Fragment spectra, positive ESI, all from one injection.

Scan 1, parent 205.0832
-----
Ion at 94.9055, int. 4
Ion at 95.0493, int. 5 C6H7O+ (C4H7NaO2 lost)
Ion at 117.0699, int. 11 C9H9+ (CH5NaO3 lost)
Ion at 117.1123, int. 5
Ion at 145.0648, int. 12 C10H9O+ (H5NaO2 lost)
Ion at 147.0415, int. 93 C7H8NaO2+ (C3H6O lost)
Ion at 161.1707, int. 5
Ion at 163.1122, int. 9
Ion at 173.0591, int. 5
Ion at 205.0836, int. 100 precursor
-----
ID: Ion formula C10H14NaO3+; adduct and structure open. (p = 0.96). Retention time: 1.2 min.
Possible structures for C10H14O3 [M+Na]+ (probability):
- 2,2,6-trimethyl-7,7a-dihydro-3aH-1,3-benzodioxol-4-one, CC1=CC(=O)C2OC(C)(C)OC2C1 0.08
- 2,2-dimethyl-4,4a,8,8a-tetrahydro-1,3-benzodioxin-5-one, CC1(C)OCC2C(=O)C=CCC2O1 0.05
- 2,2,3a-trimethyl-4,7a-dihydro-1,3-benzodioxol-5-one, CC1(C)OC2C=CC(=O)CC2(C)O1 0.04
- 2,2,7a-trimethyl-3a,4-dihydro-1,3-benzodioxol-5-one, CC1(C)OC2CC(=O)C=CC2(C)O1 0.04
- something else 0.79

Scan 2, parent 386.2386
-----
Ion at 87.0441, int. 100 C4H7O2+
Ion at 89.0597, int. 27 C4H9O2+
Ion at 99.0442, int. 4 C5H7O2+
Ion at 113.0598, int. 10 C6H9O2+
Ion at 131.0701, int. 11 C6H11O3+
Ion at 133.0860, int. 15 C6H13O3+
Ion at 175.0966, int. 8 C8H15O4+
Ion at 254.1501, int. 13
Ion at 317.1815, int. 5
Ion at 346.8733, int. 5
-----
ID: Likely formula C16H32O9 ([M+NH4]+, ion C16H36NO9+). (p = 0.95). Retention time: 2.3 min.
Possible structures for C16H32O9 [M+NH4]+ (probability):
- CC(=O)OCCOCCOCCOCCOCCOCCOCCO (in silico) 0.07
- COC(=O)CCOCCOCCOCCOCCOCCOCCO 0.03
- something else 0.90

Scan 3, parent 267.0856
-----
Ion at 165.0547, int. 8 C9H9O3+ (C4H6O3 lost)
Ion at 187.0280, int. 11
Ion at 189.0545, int. 100 C11H9O3+ (C2H6O3 lost)
Ion at 193.0496, int. 26 C10H9O4+ (C3H6O2 lost)
Ion at 197.0103, int. 8
Ion at 207.0645, int. 16 C11H11O4+ (C2H4O2 lost)
Ion at 221.0813, int. 37 C12H13O4+ (CH2O2 lost)
Ion at 235.0596, int. 14 C12H11O5+ (CH4O lost)
Ion at 249.0757, int. 19 C13H13O5+ (H2O lost)
Ion at 267.0860, int. 24 precursor
-----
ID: Likely formula C13H14O6 ([M+H]+, ion C13H15O6+). (p = 0.70). Retention time: 0.8 min.

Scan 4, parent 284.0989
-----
Ion at 85.0285, int. 3
Ion at 87.0440, int. 2
Ion at 152.0568, int. 100 C5H6N5O+ (C5H8O4 lost)
Ion at 172.9526, int. 3
Ion at 238.1071, int. 2
Ion at 248.0916, int. 2
Ion at 266.0660, int. 4
Ion at 266.1026, int. 4
Ion at 267.0974, int. 2
-----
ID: Likely formula C10H13N5O5 ([M+H]+, ion C10H14N5O5+). (p = 0.94). Retention time: 0.4 min.
Possible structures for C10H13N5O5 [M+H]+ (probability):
- Crotonoside, Nc1nc(O)nc2c1ncn2C1OC(CO)C(O)C1O 0.10
- Guanosine, Nc1nc2c(ncn2C2OC(CO)C(O)C2O)c(=O)[nH]1 0.05
- something else 0.85

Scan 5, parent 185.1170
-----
Ion at 71.0494, int. 52 C4H7O+ (C6H10O2 lost)
Ion at 81.0701, int. 28 C6H9+ (C4H8O3 lost)
Ion at 95.0854, int. 9 C7H11+ (C3H6O3 lost)
Ion at 121.1012, int. 100 C9H13+ (CH2O2 + H2O lost)
Ion at 123.1168, int. 30 C9H15+ (CH2O3 lost)
Ion at 125.0596, int. 34 C7H9O2+ (C3H8O lost)
Ion at 139.1117, int. 43 C9H15O+ (CH2O2 lost)
Ion at 153.0544, int. 27
Ion at 167.1065, int. 27 C10H15O2+ (H2O lost)
Ion at 185.1172, int. 26 precursor
-----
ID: Ion formula C10H17O3+; adduct and structure open. (p = 1.00). Retention time: 2.4 min.

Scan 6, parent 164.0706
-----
Ion at 69.0339, int. 6 C4H5O+ (C5H5NO lost)
Ion at 96.0445, int. 5 C5H6NO+ (C4H4O lost)
Ion at 106.0369, int. 3
Ion at 108.0445, int. 30 C6H6NO+ (C3H4O lost)
Ion at 108.0808, int. 2
Ion at 136.0757, int. 100 C8H10NO+ (CO lost)
Ion at 164.0701, int. 27 precursor
-----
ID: Ion formula C9H10NO2+; adduct and structure open. (p = 0.99). Retention time: 0.6 min.
Possible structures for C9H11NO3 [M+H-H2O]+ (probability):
- 4-(2-methylidene-5-oxopyrrol-1-yl)butanoic acid, C=C1C=CC(=O)N1CCCC(=O)O 0.18
- 4-(2-Formyl-1H-pyrrol-1-yl)butanoic acid, O=Cc1cccn1CCCC(=O)O 0.04
- something else 0.78

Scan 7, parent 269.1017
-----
Ion at 83.0492, int. 12 C5H7O+ (C8H10O5 lost)
Ion at 85.0285, int. 42 C4H5O2+ (C9H12O4 lost)
Ion at 153.0547, int. 66 C8H9O3+ (C5H8O3 lost)
Ion at 167.0703, int. 78 C9H11O3+ (C4H6O3 lost)
Ion at 169.0496, int. 100 C8H9O4+ (C5H8O2 lost)
Ion at 170.0574, int. 28 C8H10O4+•
Ion at 191.0340, int. 19 C10H7O4+ (C3H10O2 lost)
Ion at 191.0702, int. 12 C11H11O3+ (C2H6O3 lost)
Ion at 219.0653, int. 29 C12H11O4+ (CH6O2 lost)
Ion at 269.1017, int. 26 precursor
-----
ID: Level 4: C13H16O6 | [M+H]+. Retention time: 0.5 min.

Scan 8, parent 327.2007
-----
Ion at 89.0597, int. 100 C4H9O2+
Ion at 107.0699, int. 6 C4H11O3+
Ion at 133.0859, int. 53 C6H13O3+ (C8H18O5 lost)
Ion at 151.0384, int. 5 C8H7O3+ (C6H24O5 lost)
Ion at 177.1128, int. 5 C8H17O4+ (C6H14O4 lost)
Ion at 182.0489, int. 5
Ion at 208.0284, int. 9
Ion at 309.1326, int. 6
Ion at 309.1669, int. 25
Ion at 323.0755, int. 5
-----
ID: heptaethylene glycol, OCCOCCOCCOCCOCCOCCOCCO; C14H30O8, [M+H]+. No standard was run. Likely class: Organooxygen compounds. (p = 0.94). Retention time: 2.3 min.
Possible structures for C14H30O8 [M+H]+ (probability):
- heptaethylene glycol, OCCOCCOCCOCCOCCOCCOCCO 0.94
- something else 0.06

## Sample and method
Organism or sample type: Homo sapiens
Acquired on: Q Exactive
Sample metadata: material: nasal cavity swab; extract: ethanol-water (1:1); treatment: bacteriophage therapy with antibiotics; method: C18 reverse phase, positive ESI, Q Exactive; clinical group: Staphylococcus aureus device infection; time: day 26
Dataset: Bacteriophage
Repository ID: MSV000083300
